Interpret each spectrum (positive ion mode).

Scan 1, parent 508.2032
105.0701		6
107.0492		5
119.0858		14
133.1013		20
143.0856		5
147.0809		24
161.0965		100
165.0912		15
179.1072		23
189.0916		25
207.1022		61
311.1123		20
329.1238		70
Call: Likely formula C21H30O13 ([M+NH4]+, ion C21H34NO13+). RT = 2.5 min.
Annotated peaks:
105.0701: C8H9+
107.0492: C7H7O+
119.0858: C9H11+
133.1013: C10H13+
143.0856: C11H11+
147.0809: C10H11O+
161.0965: C11H13O+
165.0912: C10H13O2+
179.1072: C11H15O2+
189.0916: C12H13O2+
207.1022: C12H15O3+
311.1123: C15H19O7+
329.1238: C15H21O8+

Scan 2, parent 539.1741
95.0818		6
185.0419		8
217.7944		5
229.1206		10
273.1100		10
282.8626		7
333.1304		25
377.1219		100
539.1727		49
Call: Likely formula C23H32O13 ([M+Na]+, ion C23H32NaO13+). RT = 2.9 min.
Annotated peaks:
185.0419: C6H10NaO5+
229.1206: C13H18NaO2+
273.1100: C14H18NaO4+
333.1304: C16H22NaO6+
377.1219: C17H22NaO8+
539.1727: C23H32NaO13+ precursor

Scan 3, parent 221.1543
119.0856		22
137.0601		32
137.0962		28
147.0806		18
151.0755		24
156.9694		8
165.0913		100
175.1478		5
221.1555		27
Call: The ion is C14H21O2+. RT = 5.1 min.
Annotated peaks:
119.0856: C9H11+
137.0601: C8H9O2+ loss of C6H12
137.0962: C9H13O+ loss of C5H8O
147.0806: C10H11O+ loss of C4H10O
151.0755: C9H11O2+ loss of C5H10
165.0913: C10H13O2+ loss of C4H8
175.1478: C13H19+ loss of CH2O2
221.1555: C14H21O2+ precursor

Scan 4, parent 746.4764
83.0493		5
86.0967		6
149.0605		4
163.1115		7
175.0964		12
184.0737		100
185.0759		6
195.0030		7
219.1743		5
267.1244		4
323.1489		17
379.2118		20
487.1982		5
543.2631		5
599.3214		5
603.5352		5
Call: phosphatidylcholine; PC 34:8; C42H68NO8P; [M+H]+. RT = 5.6 min.
Annotated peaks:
83.0493: C5H7O+
86.0967: C5H12N+
149.0605: C9H9O2+
163.1115: C11H15O+
175.0964: C8H15O4+
184.0737: C5H15NO4P+
219.1743: C15H23O+
267.1244: C14H19O5+

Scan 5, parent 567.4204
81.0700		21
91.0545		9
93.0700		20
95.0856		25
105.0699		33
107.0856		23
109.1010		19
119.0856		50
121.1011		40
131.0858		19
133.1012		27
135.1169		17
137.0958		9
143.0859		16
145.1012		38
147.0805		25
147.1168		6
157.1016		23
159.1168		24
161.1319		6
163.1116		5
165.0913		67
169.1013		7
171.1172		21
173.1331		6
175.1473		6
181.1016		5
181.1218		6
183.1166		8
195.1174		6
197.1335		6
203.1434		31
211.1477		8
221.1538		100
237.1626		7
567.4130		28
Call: The ion is C40H55O2+. Class: Prenol lipids. RT = 5.9 min.
Annotated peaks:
81.0700: C6H9+
91.0545: C7H7+
93.0700: C7H9+
95.0856: C7H11+
105.0699: C8H9+
107.0856: C8H11+
109.1010: C8H13+
119.0856: C9H11+
121.1011: C9H13+
131.0858: C10H11+
133.1012: C10H13+
135.1169: C10H15+
137.0958: C9H13O+
143.0859: C11H11+
145.1012: C11H13+
147.0805: C10H11O+
147.1168: C11H15+
157.1016: C12H13+
159.1168: C12H15+
161.1319: C12H17+
163.1116: C11H15O+
165.0913: C10H13O2+
169.1013: C13H13+
171.1172: C13H15+
173.1331: C13H17+
181.1016: C14H13+
181.1218: C11H17O2+
183.1166: C14H15+
195.1174: C15H15+
197.1335: C15H17+
203.1434: C14H19O+
211.1477: C16H19+
221.1538: C14H21O2+

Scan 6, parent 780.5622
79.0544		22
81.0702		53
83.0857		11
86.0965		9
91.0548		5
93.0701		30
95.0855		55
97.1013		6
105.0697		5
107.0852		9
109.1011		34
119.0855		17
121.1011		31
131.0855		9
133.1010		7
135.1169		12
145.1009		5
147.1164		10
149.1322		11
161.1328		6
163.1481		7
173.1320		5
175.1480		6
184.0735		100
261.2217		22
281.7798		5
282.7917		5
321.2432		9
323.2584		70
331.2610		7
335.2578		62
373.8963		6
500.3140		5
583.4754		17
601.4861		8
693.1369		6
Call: Lipid: MGDG 17:2_18:3 (C44H74O10, [M+NH4]+). RT = 6.2 min.
Annotated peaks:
79.0544: C6H7+
81.0702: C6H9+
83.0857: C6H11+
91.0548: C7H7+
93.0701: C7H9+
95.0855: C7H11+
97.1013: C7H13+
105.0697: C8H9+
107.0852: C8H11+
109.1011: C8H13+
119.0855: C9H11+
121.1011: C9H13+
131.0855: C10H11+
133.1010: C10H13+
135.1169: C10H15+
145.1009: C11H13+
147.1164: C11H15+
149.1322: C11H17+
161.1328: C12H17+
163.1481: C12H19+
173.1320: C13H17+
175.1480: C13H19+
261.2217: C18H29O+
321.2432: C20H33O3+
323.2584: C20H35O3+
335.2578: C21H35O3+

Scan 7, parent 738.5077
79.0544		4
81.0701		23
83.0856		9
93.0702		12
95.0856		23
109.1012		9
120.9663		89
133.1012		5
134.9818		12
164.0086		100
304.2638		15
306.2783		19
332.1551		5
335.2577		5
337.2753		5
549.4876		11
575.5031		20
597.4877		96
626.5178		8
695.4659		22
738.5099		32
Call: Likely formula C39H74NO8P ([M+Na]+, ion C39H74NNaO8P+). Class: Glycerophospholipids. RT = 7.7 min.
Annotated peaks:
79.0544: C6H7+
81.0701: C6H9+
83.0856: C6H11+
93.0702: C7H9+
95.0856: C7H11+
109.1012: C8H13+
133.1012: C10H13+
134.9818: CH5NaO4P+
164.0086: C2H8NNaO4P+
304.2638: C20H34NO+
337.2753: C21H37O3+
695.4659: C37H69NaO8P+ loss of C2H5N
738.5099: C39H74NNaO8P+ precursor

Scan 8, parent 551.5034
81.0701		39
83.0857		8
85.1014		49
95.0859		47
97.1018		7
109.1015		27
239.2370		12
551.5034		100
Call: The ion is C35H67O4+. Class: Glycerolipids. RT = 7.7 min.
Annotated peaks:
81.0701: C6H9+
83.0857: C6H11+
85.1014: C6H13+
95.0859: C7H11+
97.1018: C7H13+
109.1015: C8H13+
239.2370: C16H31O+
551.5034: C35H67O4+ precursor

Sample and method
Source: Cucumis melo
MS platform: Q Exactive
Study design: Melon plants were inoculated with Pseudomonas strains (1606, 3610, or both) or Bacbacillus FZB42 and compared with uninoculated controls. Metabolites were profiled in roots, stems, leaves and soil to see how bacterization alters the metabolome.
Run details: material: stem 3; treatment: Bacillus FZB42
Dataset: bacterized plants
Tags: Bacterized plants
Repository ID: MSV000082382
